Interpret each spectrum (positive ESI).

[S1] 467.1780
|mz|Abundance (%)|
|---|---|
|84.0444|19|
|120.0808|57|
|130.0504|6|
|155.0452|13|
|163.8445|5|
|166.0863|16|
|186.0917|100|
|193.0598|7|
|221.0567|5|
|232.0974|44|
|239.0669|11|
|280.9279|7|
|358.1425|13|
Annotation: C20H27N4O9+; most likely C20H26N4O9 as [M+H]+. No structure assigned. (p = 0.93). Eluted at 3.7 min.
Annotated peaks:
- 239.0669 C10H11N2O5+
- 232.0974 C13H14NO3+
- 193.0598 C9H9N2O3+
- 186.0917 C12H12NO+
- 166.0863 C9H12NO2+
- 155.0452 C6H7N2O3+
- 130.0504 C5H8NO3+
- 120.0808 C8H10N+
- 84.0444 C4H6NO+

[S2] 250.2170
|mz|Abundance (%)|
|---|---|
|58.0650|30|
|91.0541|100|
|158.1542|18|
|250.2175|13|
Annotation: C16H28NO+; most likely C16H27NO as [M+H]+. No structure assigned. Likely class: Benzene and substituted derivatives. (p = 0.90). Eluted at 3.9 min.
Annotated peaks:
- 250.2175 C16H28NO+ (precursor)
- 158.1542 C9H20NO+ (C7H8 lost)
- 91.0541 C7H7+ (C9H21NO lost)
- 58.0650 C3H8N+ (C13H20O lost)

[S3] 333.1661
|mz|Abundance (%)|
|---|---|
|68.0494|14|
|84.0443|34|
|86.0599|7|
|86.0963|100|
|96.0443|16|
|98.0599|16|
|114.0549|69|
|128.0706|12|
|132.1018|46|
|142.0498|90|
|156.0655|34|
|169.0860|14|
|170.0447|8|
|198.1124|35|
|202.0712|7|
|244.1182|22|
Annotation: C14H25N2O7+; most likely C14H24N2O7 as [M+H]+. No structure assigned. Likely class: Carboxylic acids and derivatives. (p = 0.99). Eluted at 3.1 min.
Annotated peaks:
- 244.1182 C11H18NO5+ (C3H7NO2 lost)
- 202.0712 C8H12NO5+ (C6H13NO2 lost)
- 198.1124 C10H16NO3+ (C4H9NO4 lost)
- 170.0447 C7H8NO4+ (C7H17NO3 lost)
- 169.0860 C9H13O3+ (C5H12N2O4 lost)
- 156.0655 C7H10NO3+ (C7H15NO4 lost)
- 142.0498 C6H8NO3+ (C8H17NO4 lost)
- 132.1018 C6H14NO2+
- 128.0706 C6H10NO2+
- 114.0549 C5H8NO2+
- 98.0599 C5H8NO+
- 96.0443 C5H6NO+
- 86.0963 C5H12N+
- 86.0599 C4H8NO+
- 84.0443 C4H6NO+
- 68.0494 C4H6N+

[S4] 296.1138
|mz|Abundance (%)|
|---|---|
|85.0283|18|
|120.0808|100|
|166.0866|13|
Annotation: C14H18NO6+; most likely C14H17NO6 as [M+H]+. No structure assigned. Likely class: Carboxylic acids and derivatives. (p = 0.99). Eluted at 3.9 min.
Annotated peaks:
- 166.0866 C9H12NO2+ (C5H6O4 lost)
- 120.0808 C8H10N+ (C6H8O6 lost)
- 85.0283 C4H5O2+
Candidates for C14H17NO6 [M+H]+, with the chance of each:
- O=C(CCC(O)C(=O)O)NC(Cc1ccccc1)C(=O)O (in silico), p=20%
- 2-[[(1R)-1-carboxy-2-phenylethyl]amino]pentanedioic acid, O=C(O)CCC(NC(Cc1ccccc1)C(=O)O)C(=O)O, p=3%
- not listed, p=77%

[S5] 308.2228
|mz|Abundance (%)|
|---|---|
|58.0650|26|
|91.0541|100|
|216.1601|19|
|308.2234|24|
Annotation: Best ion formula, uncertain: C18H30NO3+. (p = 0.80). Eluted at 3.5 min.
Annotated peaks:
- 308.2234 C18H30NO3+ (precursor)
- 216.1601 C11H22NO3+ (C7H8 lost)
- 91.0541 C7H7+
- 58.0650 C3H8N+

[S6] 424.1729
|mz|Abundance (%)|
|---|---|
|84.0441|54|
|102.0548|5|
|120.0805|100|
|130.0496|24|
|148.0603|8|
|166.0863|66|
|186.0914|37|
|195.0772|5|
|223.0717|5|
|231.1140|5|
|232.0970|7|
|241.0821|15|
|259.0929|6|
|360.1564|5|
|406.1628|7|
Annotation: C19H26N3O8+; most likely C19H25N3O8 as [M+H]+. No structure assigned. Likely class: Carboxylic acids and derivatives. (p = 1.00). Eluted at 3.0 min.
Annotated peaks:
- 360.1564 C18H22N3O5+ (CH2O2 + H2O lost)
- 259.0929 C10H15N2O6+ (C9H11NO2 lost)
- 241.0821 C10H13N2O5+ (C9H13NO3 lost)
- 232.0970 C13H14NO3+ (C6H12N2O5 lost)
- 223.0717 C10H11N2O4+
- 195.0772 C9H11N2O3+
- 186.0914 C12H12NO+
- 166.0863 C9H12NO2+
- 148.0603 C5H10NO4+
- 130.0496 C5H8NO3+
- 120.0805 C8H10N+
- 102.0548 C4H8NO2+
- 84.0441 C4H6NO+
Candidates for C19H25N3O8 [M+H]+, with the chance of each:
- NC(CCC(=O)O)C(=O)NC(CCC(=O)NC(Cc1ccccc1)C(=O)O)C(=O)O, p=8%
- NC(CCC(=O)NC(Cc1ccccc1)C(=O)O)C(=O)NC(CCC(=O)O)C(=O)O (in silico), p=3%
- not listed, p=89%

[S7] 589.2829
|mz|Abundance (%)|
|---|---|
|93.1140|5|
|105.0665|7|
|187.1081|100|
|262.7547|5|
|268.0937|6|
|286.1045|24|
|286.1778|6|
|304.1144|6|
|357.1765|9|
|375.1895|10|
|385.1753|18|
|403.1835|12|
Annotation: C24H41N6O11+; most likely C24H40N6O11 as [M+H]+. No structure assigned. Likely class: Carboxylic acids and derivatives. (p = 0.91). Eluted at 2.1 min.
Annotated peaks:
- 385.1753 C21H25N2O5+
- 304.1144 C11H18N3O7+
- 286.1045 C13H18O7+•
- 187.1081 C8H15N2O3+
- 105.0665 C3H9N2O2+
Candidates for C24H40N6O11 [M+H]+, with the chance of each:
- CC(NC(=O)C1CCCN1C(=O)C(NC(=O)C(NC(=O)C(CC(=O)O)NC(=O)C(N)CO)C(C)O)C(C)C)C(=O)O (in silico), p=11%
- not listed, p=89%

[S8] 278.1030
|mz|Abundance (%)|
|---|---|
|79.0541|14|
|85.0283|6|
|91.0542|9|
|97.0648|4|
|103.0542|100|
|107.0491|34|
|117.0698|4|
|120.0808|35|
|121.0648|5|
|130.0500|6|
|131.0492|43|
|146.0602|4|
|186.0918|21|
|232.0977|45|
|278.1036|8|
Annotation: C14H16NO5+; most likely C14H15NO5 as [M+H]+. No structure assigned. Likely class: Carboxylic acids and derivatives. (p = 0.93). Eluted at 2.9 min.
Annotated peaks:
- 278.1036 C14H16NO5+ (precursor)
- 186.0918 C12H12NO+ (C2H4O4 lost)
- 146.0602 C9H8NO+ (C5H8O4 lost)
- 131.0492 C9H7O+ (C5H9NO4 lost)
- 130.0500 C5H8NO3+ (C9H8O2 lost)
- 121.0648 C8H9O+ (C6H7NO4 lost)
- 120.0808 C8H10N+ (C6H6O5 lost)
- 117.0698 C9H9+ (C5H7NO5 lost)
- 107.0491 C7H7O+ (C7H9NO4 lost)
- 103.0542 C8H7+ (C6H9NO5 lost)
- 97.0648 C6H9O+ (C8H7NO4 lost)
- 91.0542 C7H7+ (C7H9NO5 lost)
- 85.0283 C4H5O2+ (C10H11NO3 lost)
- 79.0541 C6H7+ (C8H9NO5 lost)
Candidates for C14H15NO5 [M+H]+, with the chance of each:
- O=C(O)C1CC(=O)N(C(Cc2ccccc2)C(=O)O)C1, p=10%
- O=C(O)C1CCC(=O)N1C(Cc1ccccc1)C(=O)O (in silico), p=10%
- not listed, p=80%

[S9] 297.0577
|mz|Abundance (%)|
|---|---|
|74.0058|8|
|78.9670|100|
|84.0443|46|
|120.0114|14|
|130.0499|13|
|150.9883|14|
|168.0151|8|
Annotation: C9H17N2O5S2+; most likely C9H16N2O5S2 as [M+H]+. No structure assigned. Likely class: Carboxylic acids and derivatives. (p = 0.97). Eluted at 2.1 min.
Annotated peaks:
- 168.0151 C4H10NO2S2+ (C5H7NO3 lost)
- 150.9883 C4H7O2S2+ (C5H10N2O3 lost)
- 130.0499 C5H8NO3+ (C4H9NO2S2 lost)
- 120.0114 C3H6NO2S+ (C6H11NO3S lost)
- 84.0443 C4H6NO+
- 78.9670 CH3S2+
- 74.0058 C2H4NS+
Candidates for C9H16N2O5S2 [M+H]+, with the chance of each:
- CSSCC(NC(=O)CCC(N)C(=O)O)C(=O)O (in silico), p=22%
- not listed, p=78%

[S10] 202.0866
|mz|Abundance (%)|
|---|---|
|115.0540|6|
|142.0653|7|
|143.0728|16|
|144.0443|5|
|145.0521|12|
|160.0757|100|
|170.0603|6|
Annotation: Ion formula C12H12NO2+; adduct and structure open. Likely class: Indoles and derivatives. (p = 1.00). Eluted at 3.7 min.
Annotated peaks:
- 170.0603 C11H8NO+ (CH4O lost)
- 160.0757 C10H10NO+ (C2H2O lost)
- 145.0521 C9H7NO+•
- 144.0443 C9H6NO+ (C3H6O lost)
- 143.0728 C10H9N+•
- 142.0653 C10H8N+ (C2H4O2 lost)
- 115.0540 C9H7+ (C3H5NO2 lost)

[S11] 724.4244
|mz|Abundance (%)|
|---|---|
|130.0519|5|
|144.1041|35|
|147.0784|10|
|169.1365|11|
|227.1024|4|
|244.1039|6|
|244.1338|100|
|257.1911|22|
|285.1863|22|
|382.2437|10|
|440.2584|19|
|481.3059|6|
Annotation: Unassigned. Eluted at 4.5 min.

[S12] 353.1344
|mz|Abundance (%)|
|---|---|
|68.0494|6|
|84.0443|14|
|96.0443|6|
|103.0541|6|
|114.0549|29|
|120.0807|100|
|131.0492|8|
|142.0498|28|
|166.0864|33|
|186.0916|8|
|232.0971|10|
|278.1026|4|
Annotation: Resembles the [M+H]+ spectrum of Glutamylphenylalanine (NC(CCC(=O)NC(Cc1ccccc1)C(=O)O)C(=O)O, m/z 295.1288); the precursor differs by +C2H2O2. 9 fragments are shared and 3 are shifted. So [M+H]+ of C16H20N2O7. The scaffold is a hypothesis. Eluted at 2.9 min.
Annotated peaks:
- 278.1026 C14H16NO5+ (C2H5NO2 lost)
- 232.0971 C13H14NO3+ (C3H7NO4 lost)
- 186.0916 C12H12NO+ (C4H9NO6 lost)
- 166.0864 C9H12NO2+ (C7H9NO5 lost)
- 142.0498 C6H8NO3+
- 131.0492 C9H7O+
- 120.0807 C8H10N+
- 114.0549 C5H8NO2+
- 103.0541 C8H7+
- 84.0443 C4H6NO+

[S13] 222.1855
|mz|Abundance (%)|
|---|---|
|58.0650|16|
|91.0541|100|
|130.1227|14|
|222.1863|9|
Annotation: C14H24NO+; most likely C14H24NO as [M]+. No structure assigned. Likely class: Benzene and substituted derivatives. (p = 0.80). Eluted at 2.7 min.
Annotated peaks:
- 222.1863 C14H24NO+ (precursor)
- 130.1227 C7H16NO+ (C7H8 lost)
- 91.0541 C7H7+ (C7H17NO lost)
- 58.0650 C3H8N+ (C11H16O lost)
Candidates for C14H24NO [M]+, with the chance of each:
- C[N+](C)(CCCCCO)Cc1ccccc1 (in silico), p=19%
- not listed, p=81%

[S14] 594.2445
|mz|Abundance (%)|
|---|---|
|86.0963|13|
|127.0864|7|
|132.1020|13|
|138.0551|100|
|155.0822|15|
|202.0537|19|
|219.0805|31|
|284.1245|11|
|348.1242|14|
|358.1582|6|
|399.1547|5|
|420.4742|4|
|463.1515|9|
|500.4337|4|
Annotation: C23H40N5O11S+; most likely C23H39N5O11S as [M+H]+. No structure assigned. (p = 0.93). Eluted at 2.6 min.
Annotated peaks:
- 348.1242 C9H22N3O11+
- 284.1245 C12H18N3O5+
- 202.0537 C8H12NO3S+
- 155.0822 C7H11N2O2+
- 138.0551 C7H8NO2+
- 132.1020 C6H14NO2+
- 127.0864 C6H11N2O+
- 86.0963 C5H12N+

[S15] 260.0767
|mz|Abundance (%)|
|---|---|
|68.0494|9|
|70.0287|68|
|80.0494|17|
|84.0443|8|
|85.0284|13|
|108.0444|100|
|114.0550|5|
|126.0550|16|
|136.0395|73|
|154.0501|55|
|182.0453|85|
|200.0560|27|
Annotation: Ion formula C10H14NO7+; adduct and structure open. Likely class: Carboxylic acids and derivatives. (p = 1.00). Eluted at 2.4 min.
Annotated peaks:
- 200.0560 C8H10NO5+ (C2H4O2 lost)
- 182.0453 C8H8NO4+ (C2H6O3 lost)
- 154.0501 C7H8NO3+ (C3H6O4 lost)
- 136.0395 C7H6NO2+ (C3H8O5 lost)
- 126.0550 C6H8NO2+ (C4H6O5 lost)
- 114.0550 C5H8NO2+ (C5H6O5 lost)
- 108.0444 C6H6NO+ (C4H8O6 lost)
- 85.0284 C4H5O2+ (C6H9NO5 lost)
- 84.0443 C4H6NO+ (C6H8O6 lost)
- 80.0494 C5H6N+ (C5H8O7 lost)
- 70.0287 C3H4NO+ (C7H10O6 lost)
- 68.0494 C4H6N+ (C6H8O7 lost)

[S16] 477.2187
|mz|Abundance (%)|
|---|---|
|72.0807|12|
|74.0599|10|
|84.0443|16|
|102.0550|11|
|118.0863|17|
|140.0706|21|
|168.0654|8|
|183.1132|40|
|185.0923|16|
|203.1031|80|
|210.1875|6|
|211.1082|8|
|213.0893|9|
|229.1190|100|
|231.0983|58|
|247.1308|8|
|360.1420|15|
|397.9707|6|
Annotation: C19H33N4O10+; most likely C19H32N4O10 as [M+H]+. No structure assigned. Likely class: Polypeptides. (p = 0.98). Eluted at 2.0 min.
Annotated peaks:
- 231.0983 C9H15N2O5+
- 229.1190 C10H17N2O4+
- 211.1082 C10H15N2O3+
- 203.1031 C8H15N2O4+
- 185.0923 C8H13N2O3+
- 183.1132 C9H15N2O2+
- 168.0654 C8H10NO3+
- 140.0706 C7H10NO2+
- 118.0863 C5H12NO2+
- 102.0550 C4H8NO2+
- 84.0443 C4H6NO+
- 74.0599 C3H8NO+
- 72.0807 C4H10N+
Candidates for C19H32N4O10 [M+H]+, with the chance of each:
- CC(C)C(NC(=O)C(CCC(=O)O)NC(=O)C(CCC(=O)O)NC(=O)C(N)C(C)O)C(=O)O (in silico), p=16%
- not listed, p=84%

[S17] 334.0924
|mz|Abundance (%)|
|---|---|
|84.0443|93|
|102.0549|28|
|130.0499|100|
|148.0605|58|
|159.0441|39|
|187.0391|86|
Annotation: C16H16NO7+; most likely C16H15NO7 as [M+H]+. No structure assigned. Likely class: Carboxylic acids and derivatives. (p = 0.99). Eluted at 2.9 min.
Annotated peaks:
- 187.0391 C11H7O3+ (C5H9NO4 lost)
- 159.0441 C10H7O2+ (C6H9NO5 lost)
- 148.0605 C5H10NO4+ (C11H6O3 lost)
- 130.0499 C5H8NO3+
- 102.0549 C4H8NO2+
- 84.0443 C4H6NO+

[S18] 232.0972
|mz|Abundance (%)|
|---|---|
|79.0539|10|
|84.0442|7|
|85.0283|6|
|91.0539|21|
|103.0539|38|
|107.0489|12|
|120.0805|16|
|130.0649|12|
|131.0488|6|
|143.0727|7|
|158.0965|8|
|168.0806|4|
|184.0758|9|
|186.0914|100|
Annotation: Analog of 3-phenyl-2-pyrrolylpropanoic acid (O=C(O)C(Cc1ccccc1)n1cccc1); mass difference +15.9949, +O. 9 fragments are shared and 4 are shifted. So [M+H]+ of C13H13NO3. Suggests an extra oxygen (hydroxylated or oxidized form). Treat the relationship as a lead only. Eluted at 2.9 min.
Annotated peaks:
- 186.0914 C12H12NO+ (CH2O2 lost)
- 184.0758 C12H10NO+ (CH4O2 lost)
- 168.0806 C12H10N+ (CH2O2 + H2O lost)
- 131.0488 C9H7O+ (C4H7NO2 lost)
- 107.0489 C7H7O+ (C6H7NO2 lost)
- 103.0539 C8H7+ (C5H7NO3 lost)
- 91.0539 C7H7+ (C6H7NO3 lost)
- 84.0442 C4H6NO+ (C9H8O2 lost)
- 79.0539 C6H7+ (C7H7NO3 lost)

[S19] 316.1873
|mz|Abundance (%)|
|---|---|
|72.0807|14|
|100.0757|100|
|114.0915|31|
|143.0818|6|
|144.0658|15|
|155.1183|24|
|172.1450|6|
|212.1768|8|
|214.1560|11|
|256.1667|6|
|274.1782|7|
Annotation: C14H26N3O5+; most likely C14H25N3O5 as [M+H]+. No structure assigned. Likely class: Carboxylic acids and derivatives. (p = 0.93). Eluted at 2.9 min.
Annotated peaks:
- 172.1450 C8H18N3O+ (C6H8O4 lost)
- 155.1183 C8H15N2O+ (C6H11NO4 lost)
- 144.0658 C6H10NO3+ (C8H16N2O2 lost)
- 143.0818 C6H11N2O2+ (C8H15NO3 lost)
- 114.0915 C6H12NO+
- 100.0757 C5H10NO+
- 72.0807 C4H10N+

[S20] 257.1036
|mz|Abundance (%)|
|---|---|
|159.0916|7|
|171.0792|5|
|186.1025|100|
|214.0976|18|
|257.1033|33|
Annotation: C13H13N4O2+; most likely C13H12N4O2 as [M+H]+. No structure assigned. Likely class: Pteridines and derivatives. (p = 0.99). Eluted at 4.1 min.
Annotated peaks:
- 257.1033 C13H13N4O2+ (precursor)
- 214.0976 C12H12N3O+ (HNCO lost)
- 186.1025 C11H12N3+ (C2HNO2 lost)
- 159.0916 C10H11N2+ (C3H2N2O2 lost)
Candidates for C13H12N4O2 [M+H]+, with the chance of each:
- Lumiflavin, Cc1cc2nc3c(O)nc(=O)nc-3n(C)c2cc1C, p=61%
- not listed, p=39%

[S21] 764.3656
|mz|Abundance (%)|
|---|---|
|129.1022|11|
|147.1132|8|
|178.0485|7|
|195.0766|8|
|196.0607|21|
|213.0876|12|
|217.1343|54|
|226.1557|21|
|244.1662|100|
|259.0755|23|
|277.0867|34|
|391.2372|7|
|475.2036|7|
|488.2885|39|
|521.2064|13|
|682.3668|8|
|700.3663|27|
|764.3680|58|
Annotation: C35H54N7O10S+; most likely C35H53N7O10S as [M+H]+. No structure assigned. Likely class: Polypeptides. (p = 0.93). Eluted at 2.7 min.
Annotated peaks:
- 764.3680 C35H54N7O10S+ (precursor)
- 521.2064 C24H33N4O7S+
- 475.2036 C19H31N4O10+
- 244.1662 C11H22N3O3+
- 217.1343 C13H17N2O+
- 195.0766 C9H11N2O3+
- 147.1132 C6H15N2O2+
- 129.1022 C6H13N2O+
Candidates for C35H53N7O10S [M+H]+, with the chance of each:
- CS(=O)CCC(NC(=O)C(N)CCC(=O)O)C(=O)N1CCCC1C(=O)NC(Cc1ccccc1)C(=O)N1CCCC1C(=O)NC(CCCCN)C(=O)O (in silico), p=23%
- not listed, p=77%

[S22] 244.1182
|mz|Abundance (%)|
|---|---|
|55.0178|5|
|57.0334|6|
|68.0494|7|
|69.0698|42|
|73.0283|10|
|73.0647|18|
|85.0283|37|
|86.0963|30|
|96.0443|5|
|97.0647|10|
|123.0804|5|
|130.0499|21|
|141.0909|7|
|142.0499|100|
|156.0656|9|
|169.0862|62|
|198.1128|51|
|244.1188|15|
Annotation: C11H18NO5+; most likely C11H17NO5 as [M+H]+. No structure assigned. Likely class: Carboxylic acids and derivatives. (p = 0.83). Eluted at 2.6 min.
Annotated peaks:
- 244.1188 C11H18NO5+ (precursor)
- 198.1128 C10H16NO3+ (CH2O2 lost)
- 169.0862 C9H13O3+ (C2H5NO2 lost)
- 156.0656 C7H10NO3+ (C4H8O2 lost)
- 142.0499 C6H8NO3+ (C5H10O2 lost)
- 141.0909 C8H13O2+ (C3H5NO3 lost)
- 130.0499 C5H8NO3+ (C6H10O2 lost)
- 123.0804 C8H11O+ (C3H7NO4 lost)
- 97.0647 C6H9O+ (C5H9NO4 lost)
- 96.0443 C5H6NO+ (C6H12O4 lost)
- 86.0963 C5H12N+ (C6H6O5 lost)
- 85.0283 C4H5O2+ (C7H13NO3 lost)
- 73.0647 C4H9O+ (C7H9NO4 lost)
- 73.0283 C3H5O2+ (C8H13NO3 lost)
- 69.0698 C5H9+ (C6H9NO5 lost)
- 68.0494 C4H6N+ (C7H12O5 lost)
- 57.0334 C3H5O+ (C8H13NO4 lost)
- 55.0178 C3H3O+ (C8H15NO4 lost)
Candidates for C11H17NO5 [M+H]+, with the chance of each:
- CC(C)CC(C(=O)O)N1CC(C(=O)O)CC1=O, p=37%
- CCC(C)C(C(=O)O)N1CC(C(=O)O)CC1=O, p=5%
- not listed, p=58%

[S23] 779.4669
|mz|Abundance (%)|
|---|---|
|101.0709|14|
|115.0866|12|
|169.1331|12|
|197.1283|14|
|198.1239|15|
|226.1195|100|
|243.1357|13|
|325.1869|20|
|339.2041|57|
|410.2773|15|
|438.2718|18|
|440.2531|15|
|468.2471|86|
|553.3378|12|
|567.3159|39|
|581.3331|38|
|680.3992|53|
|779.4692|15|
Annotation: C37H63N8O10+; most likely C37H62N8O10 as [M+H]+. No structure assigned. Likely class: Carboxylic acids and derivatives. (p = 0.92). Eluted at 4.6 min.
Annotated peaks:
- 779.4692 C37H63N8O10+ (precursor)
- 581.3331 C31H49O10+ (C6H14N8 lost)
- 567.3159 C30H47O10+
- 440.2531 C25H34N3O4+
- 438.2718 C21H36N5O5+
- 339.2041 C17H23N8+
- 243.1357 C12H15N6+
- 226.1195 C12H18O4+•
- 198.1239 C9H16N3O2+
- 197.1283 C10H17N2O2+
- 169.1331 C9H17N2O+
- 115.0866 C5H11N2O+
- 101.0709 C4H9N2O+

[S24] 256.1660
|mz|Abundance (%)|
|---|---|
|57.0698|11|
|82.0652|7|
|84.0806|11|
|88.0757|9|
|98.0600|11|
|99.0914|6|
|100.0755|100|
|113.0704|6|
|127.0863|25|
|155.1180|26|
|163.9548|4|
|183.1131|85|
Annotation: C12H22N3O3+; most likely C12H21N3O3 as [M+H]+. No structure assigned. Likely class: Carboxylic acids and derivatives. (p = 0.73). Eluted at 2.9 min.
Annotated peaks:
- 183.1131 C9H15N2O2+ (C3H7NO lost)
- 155.1180 C8H15N2O+ (C4H7NO2 lost)
- 127.0863 C6H11N2O+ (C6H11NO2 lost)
- 113.0704 C5H9N2O+ (C7H13NO2 lost)
- 100.0755 C5H10NO+ (C7H12N2O2 lost)
- 99.0914 C5H11N2+ (C7H11NO3 lost)
- 98.0600 C5H8NO+ (C7H14N2O2 lost)
- 88.0757 C4H10NO+ (C8H12N2O2 lost)
- 84.0806 C5H10N+ (C7H12N2O3 lost)
- 82.0652 C5H8N+ (C7H14N2O3 lost)
- 57.0698 C4H9+ (C8H13N3O3 lost)

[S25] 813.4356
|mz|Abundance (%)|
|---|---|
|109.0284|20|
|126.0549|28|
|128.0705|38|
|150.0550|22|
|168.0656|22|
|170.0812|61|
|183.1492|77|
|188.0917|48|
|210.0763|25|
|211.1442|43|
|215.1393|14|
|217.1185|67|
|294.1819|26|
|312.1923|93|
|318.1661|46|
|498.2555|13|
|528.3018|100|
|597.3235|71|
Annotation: C36H61N8O13+; most likely C36H60N8O13 as [M+H]+. No structure assigned. (p = 0.90). Eluted at 3.6 min.
Annotated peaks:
- 294.1819 C15H24N3O3+
- 215.1393 C10H19N2O3+
- 211.1442 C11H19N2O2+
- 188.0917 C8H14NO4+
- 183.1492 C10H19N2O+
- 170.0812 C8H12NO3+
- 168.0656 C8H10NO3+
- 150.0550 C8H8NO2+
- 128.0705 C6H10NO2+
- 126.0549 C6H8NO2+
- 109.0284 C6H5O2+

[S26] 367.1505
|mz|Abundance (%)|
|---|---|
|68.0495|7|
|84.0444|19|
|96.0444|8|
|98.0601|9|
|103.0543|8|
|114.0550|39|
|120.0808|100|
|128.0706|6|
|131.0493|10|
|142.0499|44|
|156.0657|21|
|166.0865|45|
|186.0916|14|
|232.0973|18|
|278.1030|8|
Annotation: C17H23N2O7+; most likely C17H22N2O7 as [M+H]+. No structure assigned. Likely class: Carboxylic acids and derivatives. (p = 0.96). Eluted at 3.4 min.
Annotated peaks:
- 278.1030 C14H16NO5+ (C3H7NO2 lost)
- 232.0973 C13H14NO3+ (C4H9NO4 lost)
- 186.0916 C12H12NO+ (C5H11NO6 lost)
- 166.0865 C9H12NO2+
- 156.0657 C7H10NO3+
- 142.0499 C6H8NO3+
- 131.0493 C9H7O+
- 128.0706 C6H10NO2+
- 120.0808 C8H10N+
- 114.0550 C5H8NO2+
- 103.0543 C8H7+
- 98.0601 C5H8NO+
- 96.0444 C5H6NO+
- 84.0444 C4H6NO+
- 68.0495 C4H6N+
Candidates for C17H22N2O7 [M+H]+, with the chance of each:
- COCC(=O)NC(CCC(=O)NC(Cc1ccccc1)C(=O)O)C(=O)O (in silico), p=13%
- not listed, p=87%

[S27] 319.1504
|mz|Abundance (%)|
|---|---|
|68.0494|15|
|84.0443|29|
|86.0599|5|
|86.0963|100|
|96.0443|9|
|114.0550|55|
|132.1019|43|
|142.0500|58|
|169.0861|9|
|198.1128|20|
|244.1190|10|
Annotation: C13H23N2O7+; most likely C13H22N2O7 as [M+H]+. No structure assigned. Likely class: Carboxylic acids and derivatives. (p = 1.00). Eluted at 2.7 min.
Annotated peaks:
- 198.1128 C10H16NO3+ (C3H7NO4 lost)
- 169.0861 C9H13O3+ (C4H10N2O4 lost)
- 142.0500 C6H8NO3+ (C7H15NO4 lost)
- 132.1019 C6H14NO2+ (C7H9NO5 lost)
- 114.0550 C5H8NO2+
- 96.0443 C5H6NO+
- 86.0963 C5H12N+
- 86.0599 C4H8NO+
- 84.0443 C4H6NO+
- 68.0494 C4H6N+

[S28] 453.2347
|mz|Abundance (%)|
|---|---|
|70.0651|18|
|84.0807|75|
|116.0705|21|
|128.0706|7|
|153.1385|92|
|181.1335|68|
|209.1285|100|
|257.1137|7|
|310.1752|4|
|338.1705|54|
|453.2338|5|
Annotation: C21H33N4O7+; most likely C21H32N4O7 as [M+H]+. No structure assigned. Likely class: Polypeptides. (p = 0.92). Eluted at 2.7 min.
Annotated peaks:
- 453.2338 C21H33N4O7+ (precursor)
- 338.1705 C16H24N3O5+ (C5H9NO2 lost)
- 310.1752 C15H24N3O4+ (C6H9NO3 lost)
- 257.1137 C11H17N2O5+ (C10H16N2O2 lost)
- 209.1285 C11H17N2O2+
- 181.1335 C10H17N2O+
- 153.1385 C9H17N2+
- 128.0706 C6H10NO2+
- 116.0705 C5H10NO2+
- 84.0807 C5H10N+
- 70.0651 C4H8N+

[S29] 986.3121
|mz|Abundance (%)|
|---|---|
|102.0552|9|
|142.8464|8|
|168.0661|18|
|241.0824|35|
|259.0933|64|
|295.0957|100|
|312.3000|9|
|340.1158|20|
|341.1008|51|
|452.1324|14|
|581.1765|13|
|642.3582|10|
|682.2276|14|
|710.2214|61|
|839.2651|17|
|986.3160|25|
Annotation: No confident match or formula. Eluted at 2.3 min.

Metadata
Organism or sample type: Escherichia coli
MS platform: Orbitrap ID-X
Medium: M20
Extract: methanol pellet extraction
Method: Orbitrap ID-X LC-MS/MS
Dataset: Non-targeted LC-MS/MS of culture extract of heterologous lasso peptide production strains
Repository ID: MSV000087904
